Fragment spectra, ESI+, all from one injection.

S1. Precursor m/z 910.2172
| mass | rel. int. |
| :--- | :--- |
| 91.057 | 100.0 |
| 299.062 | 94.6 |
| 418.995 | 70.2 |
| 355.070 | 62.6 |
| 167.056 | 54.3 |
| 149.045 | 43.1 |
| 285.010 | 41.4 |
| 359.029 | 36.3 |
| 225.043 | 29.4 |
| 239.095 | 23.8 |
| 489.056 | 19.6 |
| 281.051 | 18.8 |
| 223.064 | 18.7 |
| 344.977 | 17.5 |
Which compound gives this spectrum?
No annotation. RT 742 s.

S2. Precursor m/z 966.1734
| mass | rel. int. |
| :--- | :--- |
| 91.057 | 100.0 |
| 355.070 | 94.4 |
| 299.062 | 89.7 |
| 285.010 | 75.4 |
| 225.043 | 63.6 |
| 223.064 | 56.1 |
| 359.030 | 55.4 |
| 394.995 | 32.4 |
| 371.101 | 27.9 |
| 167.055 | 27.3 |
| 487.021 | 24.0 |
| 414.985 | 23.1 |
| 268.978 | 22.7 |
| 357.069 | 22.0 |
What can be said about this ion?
No confident match or formula. RT 755 s.

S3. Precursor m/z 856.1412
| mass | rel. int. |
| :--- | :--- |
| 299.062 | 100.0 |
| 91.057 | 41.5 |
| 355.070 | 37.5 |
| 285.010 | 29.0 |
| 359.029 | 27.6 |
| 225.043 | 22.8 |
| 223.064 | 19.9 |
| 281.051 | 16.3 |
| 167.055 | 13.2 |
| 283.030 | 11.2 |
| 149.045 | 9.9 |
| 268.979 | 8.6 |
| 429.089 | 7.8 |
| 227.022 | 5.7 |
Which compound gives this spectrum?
Unknown. RT 775 s.

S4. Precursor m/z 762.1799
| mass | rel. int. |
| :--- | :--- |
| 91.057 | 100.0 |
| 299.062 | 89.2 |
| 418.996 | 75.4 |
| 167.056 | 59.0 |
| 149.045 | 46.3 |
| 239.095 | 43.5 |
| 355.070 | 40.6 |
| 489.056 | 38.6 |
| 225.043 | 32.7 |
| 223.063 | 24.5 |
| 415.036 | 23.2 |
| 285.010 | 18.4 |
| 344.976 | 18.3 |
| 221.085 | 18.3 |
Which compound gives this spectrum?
Unknown. RT 772 s.

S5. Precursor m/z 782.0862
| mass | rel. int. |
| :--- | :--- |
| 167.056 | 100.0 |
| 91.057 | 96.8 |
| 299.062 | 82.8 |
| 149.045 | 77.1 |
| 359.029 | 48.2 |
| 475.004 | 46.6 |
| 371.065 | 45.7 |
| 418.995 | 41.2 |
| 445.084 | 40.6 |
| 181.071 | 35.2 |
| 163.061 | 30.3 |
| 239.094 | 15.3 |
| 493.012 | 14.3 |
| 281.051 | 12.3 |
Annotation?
Unassigned. RT 762 s.

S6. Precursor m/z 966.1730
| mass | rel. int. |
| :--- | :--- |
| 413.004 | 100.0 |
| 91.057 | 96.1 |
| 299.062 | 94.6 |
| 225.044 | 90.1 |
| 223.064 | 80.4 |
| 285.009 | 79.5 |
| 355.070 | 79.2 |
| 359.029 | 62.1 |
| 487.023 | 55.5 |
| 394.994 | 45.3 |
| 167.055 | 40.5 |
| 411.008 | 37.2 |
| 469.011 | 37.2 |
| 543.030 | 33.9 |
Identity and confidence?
Unassigned. RT 773 s.

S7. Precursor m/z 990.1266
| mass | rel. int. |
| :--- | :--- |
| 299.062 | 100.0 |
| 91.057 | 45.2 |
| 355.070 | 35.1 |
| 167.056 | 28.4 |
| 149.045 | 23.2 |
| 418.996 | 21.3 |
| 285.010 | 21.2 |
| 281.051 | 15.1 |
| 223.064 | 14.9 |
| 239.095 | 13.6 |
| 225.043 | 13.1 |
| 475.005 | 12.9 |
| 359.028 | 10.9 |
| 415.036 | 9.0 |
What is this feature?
Unassigned. RT 733 s.

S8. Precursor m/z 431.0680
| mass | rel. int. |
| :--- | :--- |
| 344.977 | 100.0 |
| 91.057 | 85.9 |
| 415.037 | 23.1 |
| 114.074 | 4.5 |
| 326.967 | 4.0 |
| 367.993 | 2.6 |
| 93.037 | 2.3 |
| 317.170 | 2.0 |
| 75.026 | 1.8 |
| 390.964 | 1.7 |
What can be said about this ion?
Unknown. RT 736 s.

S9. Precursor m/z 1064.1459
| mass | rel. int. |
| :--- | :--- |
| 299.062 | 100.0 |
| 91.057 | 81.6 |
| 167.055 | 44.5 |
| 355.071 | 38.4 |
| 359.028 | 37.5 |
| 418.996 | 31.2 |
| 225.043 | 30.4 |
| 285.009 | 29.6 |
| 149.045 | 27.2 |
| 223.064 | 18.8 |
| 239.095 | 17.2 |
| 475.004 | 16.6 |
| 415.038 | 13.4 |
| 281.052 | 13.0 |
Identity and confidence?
Unknown. RT 735 s.

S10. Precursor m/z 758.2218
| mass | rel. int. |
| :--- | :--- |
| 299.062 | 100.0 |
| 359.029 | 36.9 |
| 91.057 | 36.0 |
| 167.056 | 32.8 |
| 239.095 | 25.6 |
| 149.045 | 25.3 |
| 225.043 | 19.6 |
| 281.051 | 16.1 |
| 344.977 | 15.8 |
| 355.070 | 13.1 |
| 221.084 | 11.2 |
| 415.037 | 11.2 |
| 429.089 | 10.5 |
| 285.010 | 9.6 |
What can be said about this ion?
No annotation. RT 733 s.

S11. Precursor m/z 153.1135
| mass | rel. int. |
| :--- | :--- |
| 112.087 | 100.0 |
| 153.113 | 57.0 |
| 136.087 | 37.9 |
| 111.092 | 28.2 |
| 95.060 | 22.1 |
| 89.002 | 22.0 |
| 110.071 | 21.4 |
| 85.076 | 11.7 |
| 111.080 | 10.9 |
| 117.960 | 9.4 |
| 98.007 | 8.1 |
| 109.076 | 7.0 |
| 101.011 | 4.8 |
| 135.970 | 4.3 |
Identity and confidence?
Composition C7H13N4+; not identified further. Confidence 1.00. RT 768 s.
Assigned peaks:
m/z 85.076 C4H9N2+ (loss of C3H4N2)
m/z 95.060 C5H7N2+ (loss of C2H6N2)
m/z 109.076 C6H9N2+ (loss of CH4N2)
m/z 110.071 C5H8N3+ (loss of C2H5N)
m/z 111.092 C6H11N2+ (loss of CH2N2)
m/z 112.087 C5H10N3+ (loss of C2H3N)
m/z 136.087 C7H10N3+ (loss of NH3)
m/z 153.113 C7H13N4+ (precursor)

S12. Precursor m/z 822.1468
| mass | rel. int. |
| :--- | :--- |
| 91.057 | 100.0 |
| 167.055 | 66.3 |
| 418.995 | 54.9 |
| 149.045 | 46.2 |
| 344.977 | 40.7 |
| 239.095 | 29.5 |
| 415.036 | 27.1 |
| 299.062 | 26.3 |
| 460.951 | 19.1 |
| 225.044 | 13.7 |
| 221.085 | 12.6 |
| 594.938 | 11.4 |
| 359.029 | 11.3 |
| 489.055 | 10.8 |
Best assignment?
No confident match or formula. RT 766 s.

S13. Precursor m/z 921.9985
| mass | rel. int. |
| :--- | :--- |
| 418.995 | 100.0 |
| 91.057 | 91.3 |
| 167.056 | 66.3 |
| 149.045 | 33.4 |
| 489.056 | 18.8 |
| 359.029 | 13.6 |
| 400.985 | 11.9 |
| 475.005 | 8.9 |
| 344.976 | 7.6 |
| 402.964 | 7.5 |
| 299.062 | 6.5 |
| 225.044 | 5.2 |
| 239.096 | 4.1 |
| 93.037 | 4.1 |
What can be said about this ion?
Not annotated. RT 737 s.

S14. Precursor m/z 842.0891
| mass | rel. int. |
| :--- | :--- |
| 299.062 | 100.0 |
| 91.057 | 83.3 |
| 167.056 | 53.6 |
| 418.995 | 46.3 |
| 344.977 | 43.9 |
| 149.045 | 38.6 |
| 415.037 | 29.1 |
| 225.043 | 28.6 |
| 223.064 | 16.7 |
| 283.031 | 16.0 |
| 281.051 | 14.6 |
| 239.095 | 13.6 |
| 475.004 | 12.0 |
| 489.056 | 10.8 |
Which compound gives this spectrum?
Unassigned. RT 734 s.

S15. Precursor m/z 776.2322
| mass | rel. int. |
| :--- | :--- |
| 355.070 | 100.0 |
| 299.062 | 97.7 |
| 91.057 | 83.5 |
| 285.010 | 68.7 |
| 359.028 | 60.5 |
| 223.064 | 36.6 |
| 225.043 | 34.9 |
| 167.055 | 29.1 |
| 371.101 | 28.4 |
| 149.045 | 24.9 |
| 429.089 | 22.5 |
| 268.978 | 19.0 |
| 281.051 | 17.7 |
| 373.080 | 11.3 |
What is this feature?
No annotation. RT 770 s.

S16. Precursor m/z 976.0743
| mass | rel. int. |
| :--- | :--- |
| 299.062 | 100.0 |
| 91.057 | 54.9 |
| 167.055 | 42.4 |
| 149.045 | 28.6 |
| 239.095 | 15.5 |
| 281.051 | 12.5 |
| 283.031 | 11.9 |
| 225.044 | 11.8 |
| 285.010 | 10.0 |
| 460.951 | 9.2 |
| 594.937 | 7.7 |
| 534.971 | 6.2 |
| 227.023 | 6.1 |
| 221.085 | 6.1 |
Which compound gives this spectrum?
Unknown. RT 774 s.

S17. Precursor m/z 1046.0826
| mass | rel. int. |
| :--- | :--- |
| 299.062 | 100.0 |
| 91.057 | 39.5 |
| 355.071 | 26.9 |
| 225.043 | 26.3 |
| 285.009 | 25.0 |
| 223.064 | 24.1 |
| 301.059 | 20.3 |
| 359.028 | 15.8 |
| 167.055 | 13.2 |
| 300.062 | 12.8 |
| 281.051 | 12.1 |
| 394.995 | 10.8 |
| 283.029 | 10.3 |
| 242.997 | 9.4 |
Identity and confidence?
No confident match or formula. RT 758 s.

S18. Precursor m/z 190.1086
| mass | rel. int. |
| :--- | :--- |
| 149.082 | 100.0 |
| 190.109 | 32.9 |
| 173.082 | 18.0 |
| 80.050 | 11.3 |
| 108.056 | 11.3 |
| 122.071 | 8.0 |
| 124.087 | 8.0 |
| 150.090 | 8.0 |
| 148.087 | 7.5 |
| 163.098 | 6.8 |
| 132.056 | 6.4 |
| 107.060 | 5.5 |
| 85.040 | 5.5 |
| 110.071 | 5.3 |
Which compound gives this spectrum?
Composition C9H12N5+; not identified further. Confidence 0.99. RT 752 s.
Assigned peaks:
m/z 80.050 C5H6N+
m/z 107.060 C6H7N2+ (loss of C3H5N3)
m/z 108.056 C5H6N3+ (loss of C4H6N2)
m/z 110.071 C5H8N3+ (loss of C4H4N2)
m/z 122.071 C6H8N3+ (loss of C3H4N2)
m/z 124.087 C6H10N3+ (loss of C3H2N2)
m/z 132.056 C7H6N3+ (loss of C2H6N2)
m/z 148.087 C8H10N3+ (loss of CH2N2)
m/z 149.082 C7H9N4+ (loss of C2H3N)
m/z 163.098 C8H11N4+ (loss of HCN)
m/z 173.082 C9H9N4+ (loss of NH3)
m/z 190.109 C9H12N5+ (precursor)

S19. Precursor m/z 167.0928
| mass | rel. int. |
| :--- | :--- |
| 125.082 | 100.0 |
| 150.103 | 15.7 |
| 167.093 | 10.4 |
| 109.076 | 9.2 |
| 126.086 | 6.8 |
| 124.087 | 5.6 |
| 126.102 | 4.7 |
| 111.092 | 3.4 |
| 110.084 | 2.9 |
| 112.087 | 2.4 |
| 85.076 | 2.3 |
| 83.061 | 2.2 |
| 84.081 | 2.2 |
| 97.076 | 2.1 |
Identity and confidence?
Likely formula C7H10N4O ([M+H]+, ion C7H11N4O+). Class: Organonitrogen compounds. Confidence 0.94. RT 739 s.
Candidates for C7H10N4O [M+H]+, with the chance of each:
CC(=O)Nc1nc(C)nc(C)n1 (in silico), p=0.06
CC(=O)Nc1nnc(C)c(C)n1 (in silico), p=0.05
N-[6-(methylamino)pyrimidin-4-yl]acetamide, CNc1cc(NC(C)=O)ncn1, p=0.04
not listed, p=0.85
Assigned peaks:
m/z 109.076 C6H9N2+ (loss of CH2N2O)
m/z 124.087 C6H10N3+ (loss of HNCO)
m/z 125.082 C5H9N4+ (loss of C2H2O)
m/z 167.093 C7H11N4O+ (precursor)

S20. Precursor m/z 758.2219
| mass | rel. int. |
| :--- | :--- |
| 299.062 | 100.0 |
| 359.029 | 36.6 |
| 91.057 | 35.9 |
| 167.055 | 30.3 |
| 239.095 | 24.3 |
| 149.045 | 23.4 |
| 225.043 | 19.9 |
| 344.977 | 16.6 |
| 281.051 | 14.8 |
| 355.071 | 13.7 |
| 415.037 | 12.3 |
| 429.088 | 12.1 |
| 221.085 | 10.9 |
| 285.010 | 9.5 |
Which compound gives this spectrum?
No confident match or formula. RT 739 s.

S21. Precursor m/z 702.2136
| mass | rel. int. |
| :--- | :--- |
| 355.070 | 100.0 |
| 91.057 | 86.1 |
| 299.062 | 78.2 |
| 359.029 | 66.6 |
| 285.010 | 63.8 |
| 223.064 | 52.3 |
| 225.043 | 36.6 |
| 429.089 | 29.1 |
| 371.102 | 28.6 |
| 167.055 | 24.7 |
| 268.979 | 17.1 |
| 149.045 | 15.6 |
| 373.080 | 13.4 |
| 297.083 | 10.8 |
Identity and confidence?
Not annotated. RT 734 s.

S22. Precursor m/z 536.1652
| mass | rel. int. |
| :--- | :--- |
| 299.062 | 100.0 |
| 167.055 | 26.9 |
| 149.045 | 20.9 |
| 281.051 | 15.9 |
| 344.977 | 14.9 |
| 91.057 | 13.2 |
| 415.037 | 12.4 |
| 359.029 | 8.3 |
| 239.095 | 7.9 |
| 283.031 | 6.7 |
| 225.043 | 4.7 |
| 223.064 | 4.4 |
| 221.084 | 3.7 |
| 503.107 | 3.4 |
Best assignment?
Not annotated. RT 743 s.

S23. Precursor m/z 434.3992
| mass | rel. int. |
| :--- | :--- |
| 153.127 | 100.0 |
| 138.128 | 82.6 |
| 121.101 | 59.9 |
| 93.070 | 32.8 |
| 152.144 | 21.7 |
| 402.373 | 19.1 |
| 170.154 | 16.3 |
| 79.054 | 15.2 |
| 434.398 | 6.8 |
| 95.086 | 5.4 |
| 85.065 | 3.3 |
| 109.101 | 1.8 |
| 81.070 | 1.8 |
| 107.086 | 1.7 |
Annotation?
Likely formula C28H51NO2 ([M+H]+, ion C28H52NO2+). Confidence 0.78. RT 753 s.
Assigned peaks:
m/z 79.054 C6H7+
m/z 93.070 C7H9+
m/z 95.086 C7H11+
m/z 121.101 C9H13+
m/z 138.128 C9H16N+
m/z 152.144 C10H18N+
m/z 153.127 C10H17O+
m/z 170.154 C10H20NO+
m/z 402.373 C27H48NO+ (loss of CH4O)
m/z 434.398 C28H52NO2+ (precursor)

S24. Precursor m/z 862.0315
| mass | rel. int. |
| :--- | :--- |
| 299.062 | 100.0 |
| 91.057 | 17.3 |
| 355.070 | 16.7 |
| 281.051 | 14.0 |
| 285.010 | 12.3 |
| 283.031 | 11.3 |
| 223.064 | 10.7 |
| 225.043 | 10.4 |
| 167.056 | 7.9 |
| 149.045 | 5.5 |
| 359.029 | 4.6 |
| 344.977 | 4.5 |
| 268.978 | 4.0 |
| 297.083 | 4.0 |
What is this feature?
No confident match or formula. RT 732 s.

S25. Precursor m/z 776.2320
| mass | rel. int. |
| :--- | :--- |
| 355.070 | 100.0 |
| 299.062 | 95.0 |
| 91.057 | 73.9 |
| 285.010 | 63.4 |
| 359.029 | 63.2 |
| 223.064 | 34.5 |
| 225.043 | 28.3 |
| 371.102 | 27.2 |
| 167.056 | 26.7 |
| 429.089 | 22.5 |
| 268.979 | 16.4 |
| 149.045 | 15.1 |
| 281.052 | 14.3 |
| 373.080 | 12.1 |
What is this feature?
Not annotated. RT 776 s.

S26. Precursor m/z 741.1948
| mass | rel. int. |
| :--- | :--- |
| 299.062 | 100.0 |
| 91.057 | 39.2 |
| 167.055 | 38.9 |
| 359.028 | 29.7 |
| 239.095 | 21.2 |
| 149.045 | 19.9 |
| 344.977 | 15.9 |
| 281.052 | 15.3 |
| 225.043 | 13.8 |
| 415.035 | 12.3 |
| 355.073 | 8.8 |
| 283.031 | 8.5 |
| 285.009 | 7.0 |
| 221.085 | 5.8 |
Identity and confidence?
No confident match or formula. RT 772 s.

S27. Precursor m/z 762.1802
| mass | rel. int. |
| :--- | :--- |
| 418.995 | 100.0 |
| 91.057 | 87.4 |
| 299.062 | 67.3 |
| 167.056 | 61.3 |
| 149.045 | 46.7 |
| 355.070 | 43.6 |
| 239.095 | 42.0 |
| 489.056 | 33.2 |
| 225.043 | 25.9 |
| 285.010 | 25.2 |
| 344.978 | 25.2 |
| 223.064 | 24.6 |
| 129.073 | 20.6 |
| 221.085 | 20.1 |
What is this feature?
Unknown. RT 743 s.

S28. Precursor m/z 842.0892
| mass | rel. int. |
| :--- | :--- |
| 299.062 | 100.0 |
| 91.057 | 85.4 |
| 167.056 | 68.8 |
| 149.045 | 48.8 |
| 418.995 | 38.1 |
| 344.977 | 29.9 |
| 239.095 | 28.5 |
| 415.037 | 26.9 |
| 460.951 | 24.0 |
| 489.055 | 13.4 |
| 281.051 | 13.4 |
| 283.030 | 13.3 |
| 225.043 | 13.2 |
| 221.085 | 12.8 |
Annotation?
Not annotated. RT 746 s.

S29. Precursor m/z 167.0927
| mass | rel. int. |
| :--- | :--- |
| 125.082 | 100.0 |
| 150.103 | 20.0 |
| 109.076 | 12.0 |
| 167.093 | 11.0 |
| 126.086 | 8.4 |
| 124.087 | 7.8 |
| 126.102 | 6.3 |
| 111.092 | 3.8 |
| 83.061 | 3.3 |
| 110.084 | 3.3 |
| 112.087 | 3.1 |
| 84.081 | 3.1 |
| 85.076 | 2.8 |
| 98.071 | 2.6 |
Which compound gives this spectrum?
Likely formula C7H10N4O ([M+H]+, ion C7H11N4O+). Class: Organonitrogen compounds. Confidence 0.94. RT 768 s.
Candidates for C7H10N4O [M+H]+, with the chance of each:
CC(=O)Nc1nc(C)nc(C)n1 (in silico), p=0.06
CC(=O)Nc1nnc(C)c(C)n1 (in silico), p=0.05
N-[6-(methylamino)pyrimidin-4-yl]acetamide, CNc1cc(NC(C)=O)ncn1, p=0.04
not listed, p=0.85
Assigned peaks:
m/z 109.076 C6H9N2+ (loss of CH2N2O)
m/z 124.087 C6H10N3+ (loss of HNCO)
m/z 125.082 C5H9N4+ (loss of C2H2O)
m/z 167.093 C7H11N4O+ (precursor)

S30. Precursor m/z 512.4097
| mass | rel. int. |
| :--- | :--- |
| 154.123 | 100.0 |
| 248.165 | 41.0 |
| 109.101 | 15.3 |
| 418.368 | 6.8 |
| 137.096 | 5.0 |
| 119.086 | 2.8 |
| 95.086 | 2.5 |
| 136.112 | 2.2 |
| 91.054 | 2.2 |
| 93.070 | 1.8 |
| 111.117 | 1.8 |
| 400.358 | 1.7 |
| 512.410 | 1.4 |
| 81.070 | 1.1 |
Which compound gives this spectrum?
Composition C33H54NO3+; not identified further. Confidence 0.99. RT 744 s.
Assigned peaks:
m/z 109.101 C8H13+
m/z 137.096 C9H13O+
m/z 154.123 C9H16NO+
m/z 248.165 C15H22NO2+
m/z 418.368 C27H48NO2+ (loss of C6H6O)
m/z 512.410 C33H54NO3+ (precursor)

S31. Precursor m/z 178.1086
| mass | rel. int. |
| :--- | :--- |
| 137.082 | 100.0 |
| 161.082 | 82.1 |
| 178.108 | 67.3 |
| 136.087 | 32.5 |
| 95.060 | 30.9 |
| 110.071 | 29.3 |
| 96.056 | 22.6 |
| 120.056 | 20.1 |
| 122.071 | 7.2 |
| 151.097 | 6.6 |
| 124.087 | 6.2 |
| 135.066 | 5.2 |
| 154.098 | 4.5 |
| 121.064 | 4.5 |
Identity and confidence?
Composition C8H12N5+; not identified further. Confidence 1.00. RT 742 s.
Assigned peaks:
m/z 95.060 C5H7N2+ (loss of C3H5N3)
m/z 96.056 C4H6N3+ (loss of C4H6N2)
m/z 110.071 C5H8N3+ (loss of C3H4N2)
m/z 120.056 C6H6N3+ (loss of C2H6N2)
m/z 122.071 C6H8N3+ (loss of C2H4N2)
m/z 124.087 C6H10N3+ (loss of C2H2N2)
m/z 135.066 C6H7N4+ (loss of C2H5N)
m/z 136.087 C7H10N3+ (loss of CH2N2)
m/z 137.082 C6H9N4+ (loss of C2H3N)
m/z 151.097 C7H11N4+ (loss of HCN)
m/z 161.082 C8H9N4+ (loss of NH3)
m/z 178.108 C8H12N5+ (precursor)

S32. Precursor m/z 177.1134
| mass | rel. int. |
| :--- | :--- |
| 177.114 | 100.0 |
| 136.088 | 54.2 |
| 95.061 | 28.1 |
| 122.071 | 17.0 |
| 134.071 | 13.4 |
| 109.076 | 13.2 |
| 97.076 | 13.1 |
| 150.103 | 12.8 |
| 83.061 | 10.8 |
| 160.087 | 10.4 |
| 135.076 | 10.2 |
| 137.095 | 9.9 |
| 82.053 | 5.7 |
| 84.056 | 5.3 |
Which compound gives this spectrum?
Composition C9H13N4+; not identified further. Confidence 1.00. RT 774 s.
Assigned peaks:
m/z 83.061 C4H7N2+ (loss of C5H6N2)
m/z 84.056 C3H6N3+ (loss of C6H7N)
m/z 95.061 C5H7N2+ (loss of C4H6N2)
m/z 97.076 C5H9N2+ (loss of C4H4N2)
m/z 109.076 C6H9N2+ (loss of C3H4N2)
m/z 122.071 C6H8N3+ (loss of C3H5N)
m/z 134.071 C7H8N3+ (loss of C2H5N)
m/z 136.088 C7H10N3+ (loss of C2H3N)
m/z 137.095 C7H11N3+•
m/z 150.103 C8H12N3+ (loss of HCN)
m/z 160.087 C9H10N3+ (loss of NH3)
m/z 177.114 C9H13N4+ (precursor)

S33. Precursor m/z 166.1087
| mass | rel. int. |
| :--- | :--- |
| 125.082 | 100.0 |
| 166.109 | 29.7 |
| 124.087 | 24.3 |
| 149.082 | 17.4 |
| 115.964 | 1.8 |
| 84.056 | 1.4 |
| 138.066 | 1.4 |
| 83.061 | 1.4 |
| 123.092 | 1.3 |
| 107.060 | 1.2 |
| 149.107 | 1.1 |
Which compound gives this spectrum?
Composition C7H12N5+; not identified further. Confidence 1.00. RT 760 s.
Assigned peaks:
m/z 124.087 C6H10N3+ (loss of CH2N2)
m/z 125.082 C5H9N4+ (loss of C2H3N)
m/z 149.082 C7H9N4+ (loss of NH3)
m/z 166.109 C7H12N5+ (precursor)

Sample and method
Source given for the study: environmental samples
Instrument: Q Exactive
Preparation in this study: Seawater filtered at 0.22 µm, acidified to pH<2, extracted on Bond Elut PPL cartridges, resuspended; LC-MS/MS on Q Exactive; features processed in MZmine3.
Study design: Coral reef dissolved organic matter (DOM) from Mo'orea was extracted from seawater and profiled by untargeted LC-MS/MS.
Setting: coral reef, Mo'orea
Material: seawater DOM (PPL extract)
Method: Q Exactive LC-MS/MS, PPL extract
Title: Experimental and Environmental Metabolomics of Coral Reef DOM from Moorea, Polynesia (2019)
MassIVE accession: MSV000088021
